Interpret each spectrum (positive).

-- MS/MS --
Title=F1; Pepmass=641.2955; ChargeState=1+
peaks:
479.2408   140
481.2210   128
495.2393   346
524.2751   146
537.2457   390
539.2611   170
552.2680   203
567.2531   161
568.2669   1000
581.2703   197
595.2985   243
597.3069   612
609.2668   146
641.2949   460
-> C36H41N4O7+; most likely C36H40N4O7 as [M+H]+. No structure assigned. Confidence 0.90. RT 19.0 min.
Candidates for C36H40N4O7 [M+H]+, with the chance of each: CCC1c2cc3[nH]c4c(c3C)C(=O)C(O)(C(=O)OC)c4c3nc(cc4[nH]c(cc(n2)C1C)c(C(C)=O)c4C)C(C)C3CCC(=O)OC: 0.04; CCC1=C(C)C2=CC3=NC(=C(C)C3=CO)C=C3NC(=C(CC(=O)OC)C4=NC(=CC1=N2)C(C)=C4C(=O)OC)C(CCC(=O)OC)C3C: 0.03; CCC1=C(C)C2=NC1=CC1=NC(=C(CC(=O)OC)C3=NC(=CC4=NC(=C2)C(C(C)O)=C4C)C(C)C3CCC(=O)OC)C(C(=O)O)=C1C (in silico): 0.03; not listed: 0.90
Annotated peaks: m/z 537.2457 C29H35N3O7+•; m/z 539.2611 C29H37N3O7+•; m/z 552.2680 C30H38N3O7+; m/z 597.3069 C35H41N4O5+; m/z 641.2949 C36H41N4O7+ (precursor)

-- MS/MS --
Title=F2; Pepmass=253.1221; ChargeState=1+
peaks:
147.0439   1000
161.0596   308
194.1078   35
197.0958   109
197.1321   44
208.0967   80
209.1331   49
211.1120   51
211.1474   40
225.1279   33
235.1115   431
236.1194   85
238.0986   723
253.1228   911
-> The ion is C17H17O2+. Confidence 0.99. RT 19.0 min.
Annotated peaks: m/z 147.0439 C9H7O2+; m/z 161.0596 C10H9O2+; m/z 197.0958 C14H13O+; m/z 197.1321 C15H17+; m/z 209.1331 C16H17+; m/z 211.1120 C15H15O+; m/z 235.1115 C17H15O+; m/z 238.0986 C16H14O2+•; m/z 253.1228 C17H17O2+ (precursor)

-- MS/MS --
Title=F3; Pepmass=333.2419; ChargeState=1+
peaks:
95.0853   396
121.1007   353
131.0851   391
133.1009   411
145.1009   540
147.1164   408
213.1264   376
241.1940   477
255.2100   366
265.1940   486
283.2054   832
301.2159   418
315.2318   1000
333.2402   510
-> The ion is C21H33O3+. Confidence 1.00. RT 19.2 min.
Annotated peaks: m/z 95.0853 C7H11+; m/z 121.1007 C9H13+; m/z 131.0851 C10H11+; m/z 133.1009 C10H13+; m/z 145.1009 C11H13+; m/z 147.1164 C11H15+; m/z 241.1940 C18H25+; m/z 255.2100 C19H27+; m/z 265.1940 C20H25+; m/z 283.2054 C20H27O+; m/z 301.2159 C20H29O2+; m/z 315.2318 C21H31O2+; m/z 333.2402 C21H33O3+ (precursor)

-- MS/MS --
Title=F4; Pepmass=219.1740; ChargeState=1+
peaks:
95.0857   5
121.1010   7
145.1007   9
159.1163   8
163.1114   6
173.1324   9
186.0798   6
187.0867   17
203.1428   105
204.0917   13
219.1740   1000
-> The ion is C15H23O+. Confidence 0.99. RT 19.3 min.
Annotated peaks: m/z 95.0857 C7H11+; m/z 121.1010 C9H13+; m/z 145.1007 C11H13+; m/z 159.1163 C12H15+; m/z 163.1114 C11H15O+; m/z 173.1324 C13H17+; m/z 203.1428 C14H19O+; m/z 219.1740 C15H23O+ (precursor)

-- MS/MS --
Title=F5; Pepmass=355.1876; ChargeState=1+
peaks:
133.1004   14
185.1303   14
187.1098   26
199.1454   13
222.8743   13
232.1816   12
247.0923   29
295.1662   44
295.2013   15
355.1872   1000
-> C20H28NaO4+; most likely C20H28O4 as [M+Na]+. No structure assigned. Confidence 0.93. RT 19.3 min.
Candidates for C20H28O4 [M+Na]+, with the chance of each: CC(=O)OC1CCC2C3CCC4=CC(=O)CCC4(O)C3CCC12C: 0.16; C=CC(O)C#CC#CC(O)C=CCCCCCCCCOC(C)=O: 0.04; CC(=O)C=CC=C(C)C=C=C1C(C)(C)CC(OC(C)=O)CC1(C)O: 0.04; CC(=O)OC1CCC2C3CCC4=CC(=O)C(O)CC4C3CCC12C: 0.04; CC(=O)OC1CCC2=C3CCC4(C)C(=O)CCC4C3C(O)C2(C)C1: 0.03; not listed: 0.69
Annotated peaks: m/z 133.1004 C10H13+; m/z 187.1098 C11H16NaO+; m/z 232.1816 C16H24O+•; m/z 295.1662 C18H24NaO2+; m/z 355.1872 C20H28NaO4+ (precursor)

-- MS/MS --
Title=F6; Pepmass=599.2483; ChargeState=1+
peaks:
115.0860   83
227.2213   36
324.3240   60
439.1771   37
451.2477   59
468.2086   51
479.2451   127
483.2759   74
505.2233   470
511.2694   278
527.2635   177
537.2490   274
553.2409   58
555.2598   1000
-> C33H35N4O7+; most likely C33H34N4O7 as [M+H]+. No structure assigned. Confidence 0.93. RT 19.3 min.
Annotated peaks: m/z 115.0860 C5H11N2O+; m/z 479.2451 C32H33NO3+•; m/z 483.2759 C30H35N4O2+; m/z 505.2233 C31H29N4O3+; m/z 511.2694 C31H35N4O3+; m/z 527.2635 C31H35N4O4+; m/z 537.2490 C32H33N4O4+; m/z 555.2598 C32H35N4O5+

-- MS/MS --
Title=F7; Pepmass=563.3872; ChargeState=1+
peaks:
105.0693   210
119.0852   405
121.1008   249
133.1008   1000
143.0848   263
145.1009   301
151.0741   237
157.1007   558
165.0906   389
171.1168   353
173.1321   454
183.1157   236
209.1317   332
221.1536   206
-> C40H51O2+; most likely C40H50O2 as [M+H]+. No structure assigned. Likely class: Prenol lipids. Confidence 0.79. RT 19.3 min.
Annotated peaks: m/z 105.0693 C8H9+; m/z 119.0852 C9H11+; m/z 121.1008 C9H13+; m/z 133.1008 C10H13+; m/z 143.0848 C11H11+; m/z 145.1009 C11H13+; m/z 151.0741 C9H11O2+; m/z 157.1007 C12H13+; m/z 165.0906 C10H13O2+; m/z 171.1168 C13H15+; m/z 173.1321 C13H17+; m/z 183.1157 C14H15+; m/z 209.1317 C16H17+; m/z 221.1536 C14H21O2+

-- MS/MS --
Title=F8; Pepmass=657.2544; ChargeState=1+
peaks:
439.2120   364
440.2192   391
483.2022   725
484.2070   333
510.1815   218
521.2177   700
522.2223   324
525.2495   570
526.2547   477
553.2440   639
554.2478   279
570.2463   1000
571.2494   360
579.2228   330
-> C35H37N4O9+; most likely C35H36N4O9 as [M+H]+. No structure assigned. Confidence 0.96. RT 19.7 min.
Annotated peaks: m/z 483.2022 C28H27N4O4+; m/z 510.1815 C33H24N3O3+; m/z 525.2495 C31H33N4O4+; m/z 579.2228 C33H31N4O6+

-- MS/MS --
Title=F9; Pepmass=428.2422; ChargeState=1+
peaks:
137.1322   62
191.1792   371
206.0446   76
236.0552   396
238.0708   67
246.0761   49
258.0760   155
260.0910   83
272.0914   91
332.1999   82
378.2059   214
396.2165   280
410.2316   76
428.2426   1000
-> The ion is C25H34NO5+. Confidence 0.99. RT 19.9 min.
Annotated peaks: m/z 137.1322 C10H17+; m/z 191.1792 C14H23+; m/z 206.0446 C10H8NO4+; m/z 236.0552 C11H10NO5+; m/z 238.0708 C11H12NO5+; m/z 246.0761 C13H12NO4+; m/z 258.0760 C14H12NO4+; m/z 260.0910 C14H14NO4+; m/z 272.0914 C15H14NO4+; m/z 332.1999 C23H26NO+; m/z 378.2059 C24H28NO3+; m/z 396.2165 C24H30NO4+; m/z 410.2316 C25H32NO4+; m/z 428.2426 C25H34NO5+ (precursor)

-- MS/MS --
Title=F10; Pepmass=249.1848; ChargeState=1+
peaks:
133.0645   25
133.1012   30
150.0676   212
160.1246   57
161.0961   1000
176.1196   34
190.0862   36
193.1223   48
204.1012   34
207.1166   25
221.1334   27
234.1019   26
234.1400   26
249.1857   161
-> The ion is C16H25O2+. Confidence 0.96. RT 20.1 min.
Annotated peaks: m/z 150.0676 C9H10O2+•; m/z 161.0961 C11H13O+; m/z 193.1223 C12H17O2+; m/z 249.1857 C16H25O2+ (precursor)

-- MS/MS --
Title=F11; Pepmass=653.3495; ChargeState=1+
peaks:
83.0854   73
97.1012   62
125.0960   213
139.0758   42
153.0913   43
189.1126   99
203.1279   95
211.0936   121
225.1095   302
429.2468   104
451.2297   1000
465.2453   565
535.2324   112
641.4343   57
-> C32H54NaO12+; most likely C32H54O12 as [M+Na]+. No structure assigned. Confidence 0.96. RT 20.2 min.
Annotated peaks: m/z 83.0854 C6H11+; m/z 97.1012 C7H13+; m/z 125.0960 C8H13O+; m/z 139.0758 C8H11O2+; m/z 153.0913 C9H13O2+; m/z 189.1126 C9H17O4+; m/z 203.1279 C10H19O4+; m/z 211.0936 C9H16NaO4+; m/z 225.1095 C10H18NaO4+; m/z 429.2468 C22H37O8+; m/z 451.2297 C22H36NaO8+; m/z 465.2453 C23H38NaO8+

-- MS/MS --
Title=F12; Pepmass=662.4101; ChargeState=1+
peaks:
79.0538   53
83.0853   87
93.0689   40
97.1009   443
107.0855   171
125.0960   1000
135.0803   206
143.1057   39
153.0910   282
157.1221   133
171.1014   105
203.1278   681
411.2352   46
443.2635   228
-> C33H60NO12+; most likely C33H56O12 as [M+NH4]+. No structure assigned. Confidence 0.97. RT 20.4 min.
Candidates for C33H56O12 [M+NH4]+, with the chance of each: COC(=O)CCCCCCCC(=O)OCC(COC(=O)CCCCCCCC(=O)OC)OC(=O)CCCCCCCC(=O)OC (in silico): 0.17; not listed: 0.83
Annotated peaks: m/z 79.0538 C6H7+; m/z 83.0853 C6H11+; m/z 97.1009 C7H13+; m/z 107.0855 C8H11+; m/z 125.0960 C8H13O+; m/z 135.0803 C9H11O+; m/z 153.0910 C9H13O2+; m/z 157.1221 C9H17O2+; m/z 171.1014 C9H15O3+; m/z 203.1278 C10H19O4+; m/z 443.2635 C23H39O8+

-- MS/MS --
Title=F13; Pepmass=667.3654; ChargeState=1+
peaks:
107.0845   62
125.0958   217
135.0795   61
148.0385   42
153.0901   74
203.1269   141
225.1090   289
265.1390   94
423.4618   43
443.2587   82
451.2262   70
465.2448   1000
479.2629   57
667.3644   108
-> C33H56NaO12+; most likely C33H56O12 as [M+Na]+. No structure assigned. Confidence 0.97. RT 20.5 min.
Candidates for C33H56O12 [M+Na]+, with the chance of each: COC(=O)CCCCCCCC(=O)OCC(COC(=O)CCCCCCCC(=O)OC)OC(=O)CCCCCCCC(=O)OC (in silico): 0.20; not listed: 0.80
Annotated peaks: m/z 107.0845 C8H11+; m/z 125.0958 C8H13O+; m/z 135.0795 C9H11O+; m/z 153.0901 C9H13O2+; m/z 203.1269 C10H19O4+; m/z 225.1090 C10H18NaO4+; m/z 465.2448 C23H38NaO8+; m/z 479.2629 C26H39O8+; m/z 667.3644 C33H56NaO12+ (precursor)

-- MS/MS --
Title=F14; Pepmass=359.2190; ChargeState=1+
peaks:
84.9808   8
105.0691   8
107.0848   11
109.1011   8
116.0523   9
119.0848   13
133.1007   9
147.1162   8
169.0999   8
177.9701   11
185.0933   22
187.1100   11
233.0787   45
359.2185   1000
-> The ion is C20H32NaO4+. Confidence 0.92. RT 20.5 min.
Annotated peaks: m/z 105.0691 C8H9+; m/z 107.0848 C8H11+; m/z 109.1011 C8H13+; m/z 119.0848 C9H11+; m/z 133.1007 C10H13+; m/z 147.1162 C11H15+; m/z 169.0999 C13H13+; m/z 185.0933 C11H14NaO+; m/z 187.1100 C11H16NaO+; m/z 233.0787 C11H14NaO4+; m/z 359.2185 C20H32NaO4+ (precursor)

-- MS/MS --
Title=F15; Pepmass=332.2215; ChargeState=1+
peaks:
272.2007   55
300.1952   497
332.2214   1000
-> The ion is C20H30NO3+. Confidence 0.99. RT 20.8 min.
Annotated peaks: m/z 272.2007 C18H26NO+; m/z 300.1952 C19H26NO2+; m/z 332.2214 C20H30NO3+ (precursor)

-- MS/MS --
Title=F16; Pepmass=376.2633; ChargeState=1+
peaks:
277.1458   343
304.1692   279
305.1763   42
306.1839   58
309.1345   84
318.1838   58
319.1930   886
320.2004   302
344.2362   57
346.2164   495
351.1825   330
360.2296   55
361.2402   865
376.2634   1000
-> The ion is C26H34NO+. Confidence 0.98. RT 21.0 min.
Annotated peaks: m/z 277.1458 C19H19NO+•; m/z 304.1692 C21H22NO+; m/z 306.1839 C21H24NO+; m/z 318.1838 C22H24NO+; m/z 319.1930 C22H25NO+•; m/z 320.2004 C22H26NO+; m/z 344.2362 C25H30N+; m/z 346.2164 C24H28NO+; m/z 361.2402 C25H31NO+•; m/z 376.2634 C26H34NO+ (precursor)

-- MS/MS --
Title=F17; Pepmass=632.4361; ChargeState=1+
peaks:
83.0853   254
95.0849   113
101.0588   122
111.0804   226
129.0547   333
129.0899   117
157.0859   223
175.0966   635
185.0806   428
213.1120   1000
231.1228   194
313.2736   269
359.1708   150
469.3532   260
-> The ion is C33H62NO10+. Confidence 0.99. RT 21.2 min.
Annotated peaks: m/z 83.0853 C6H11+; m/z 95.0849 C7H11+; m/z 101.0588 C5H9O2+; m/z 111.0804 C7H11O+; m/z 129.0547 C6H9O3+; m/z 129.0899 C7H13O2+; m/z 157.0859 C8H13O3+; m/z 175.0966 C8H15O4+; m/z 185.0806 C9H13O4+; m/z 213.1120 C11H17O4+; m/z 231.1228 C11H19O5+; m/z 313.2736 C19H37O3+; m/z 469.3532 C30H47NO3+•

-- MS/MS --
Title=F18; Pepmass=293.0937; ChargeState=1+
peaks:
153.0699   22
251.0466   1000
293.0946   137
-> C15H18O4P+; most likely C15H17O4P as [M+H]+. No structure assigned. Confidence 0.99. RT 21.3 min.
Candidates for C15H17O4P [M+H]+, with the chance of each: Isopropyl diphenyl phosphate, CC(C)OP(=O)(Oc1ccccc1)Oc1ccccc1: 0.22; not listed: 0.78
Annotated peaks: m/z 251.0466 C12H12O4P+; m/z 293.0946 C15H18O4P+ (precursor)

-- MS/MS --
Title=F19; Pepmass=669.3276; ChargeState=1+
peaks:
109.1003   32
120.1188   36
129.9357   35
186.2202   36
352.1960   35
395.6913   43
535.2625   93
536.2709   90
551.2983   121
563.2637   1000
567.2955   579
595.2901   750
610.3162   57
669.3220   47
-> C38H45N4O7+; most likely C38H44N4O7 as [M+H]+. No structure assigned. Confidence 0.94. RT 21.9 min.
Candidates for C38H44N4O7 [M+H]+, with the chance of each: CCc1c(C)c2[nH]c1=Cc1[nH]c3c(c1C)C(=O)C(C)(C(=O)OC)C3=C1NC(=Cc3[nH]c(c(CC(=O)OC)c3C)C=2)C(C)C1CCC(=O)OC: 0.23; not listed: 0.77
Annotated peaks: m/z 563.2637 C34H35N4O4+; m/z 567.2955 C34H39N4O4+; m/z 595.2901 C35H39N4O5+; m/z 669.3220 C38H45N4O7+ (precursor)

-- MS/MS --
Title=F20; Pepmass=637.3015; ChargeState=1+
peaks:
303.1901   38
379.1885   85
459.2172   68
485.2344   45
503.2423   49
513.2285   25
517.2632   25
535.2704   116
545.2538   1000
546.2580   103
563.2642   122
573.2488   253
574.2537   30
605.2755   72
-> C37H41N4O6+; most likely C37H40N4O6 as [M+H]+. No structure assigned. Confidence 0.97. RT 22.0 min.
Candidates for C37H40N4O6 [M+H]+, with the chance of each: C=Cc1c(C)c2cc3nc(c(CC(=O)OC)c4[nH]c(cc5nc(cc1[nH]2)C(C)=C5CC)c(C)c4C(=O)OC)C(CCC(=O)OC)=C3C (in silico): 0.08; C=Cc1cc2cc3[nH]c(cc4nc(cc5nc(cc1[nH]2)C(C)=C5CCC(=O)OC)C(CCC(=O)OC)=C4C)c(C)c3CCC(=O)OC: 0.03; not listed: 0.89
Annotated peaks: m/z 535.2704 C33H35N4O3+; m/z 545.2538 C34H33N4O3+; m/z 563.2642 C34H35N4O4+; m/z 573.2488 C35H33N4O4+; m/z 605.2755 C36H37N4O5+

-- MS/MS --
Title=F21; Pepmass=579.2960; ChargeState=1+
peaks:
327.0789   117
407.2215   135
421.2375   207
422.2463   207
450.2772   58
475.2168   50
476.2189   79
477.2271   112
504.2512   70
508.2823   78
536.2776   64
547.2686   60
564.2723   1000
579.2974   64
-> C35H39N4O4+; most likely C35H38N4O4 as [M+H]+. No structure assigned. Confidence 0.93. RT 22.5 min.
Candidates for C35H38N4O4 [M+H]+, with the chance of each: CCC1=C(C)C2=NC1=CC1=C(C)C3=C(O)CC(=C4NC(=C(C)C5=NC(=C2)C(C(C)=O)=C5C)C(C)C4CCC(=O)OC)C3=N1: 0.13; CCC(O)=C1C2=NC(=C1C)C=C1NC(=C3CC(=O)C4=C(C)C(=CC5=NC(=C2)C(C)=C5CC)N=C34)C(CCC(=O)OC)C1C: 0.06; not listed: 0.81
Annotated peaks: m/z 422.2463 C30H32NO+; m/z 477.2271 C30H29N4O2+; m/z 547.2686 C34H35N4O3+; m/z 564.2723 C34H36N4O4+•; m/z 579.2974 C35H39N4O4+ (precursor)

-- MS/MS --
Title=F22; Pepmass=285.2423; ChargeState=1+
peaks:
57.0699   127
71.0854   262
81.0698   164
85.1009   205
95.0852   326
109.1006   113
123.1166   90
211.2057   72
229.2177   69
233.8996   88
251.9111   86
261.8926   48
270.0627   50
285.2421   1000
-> The ion is C17H33O3+. Confidence 1.00. RT 24.9 min.
Annotated peaks: m/z 57.0699 C4H9+; m/z 71.0854 C5H11+; m/z 81.0698 C6H9+; m/z 85.1009 C6H13+; m/z 95.0852 C7H11+; m/z 109.1006 C8H13+; m/z 123.1166 C9H15+; m/z 211.2057 C14H27O+; m/z 285.2421 C17H33O3+ (precursor)

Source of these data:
Source given for the study: environmental samples
Instrument: Q Exactive
Preparation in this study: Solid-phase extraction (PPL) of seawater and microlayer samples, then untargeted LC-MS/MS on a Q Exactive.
Extract: solid-phase extraction (PPL)
Setting: seaspray mesocosm
Material: dissolved organic matter
Data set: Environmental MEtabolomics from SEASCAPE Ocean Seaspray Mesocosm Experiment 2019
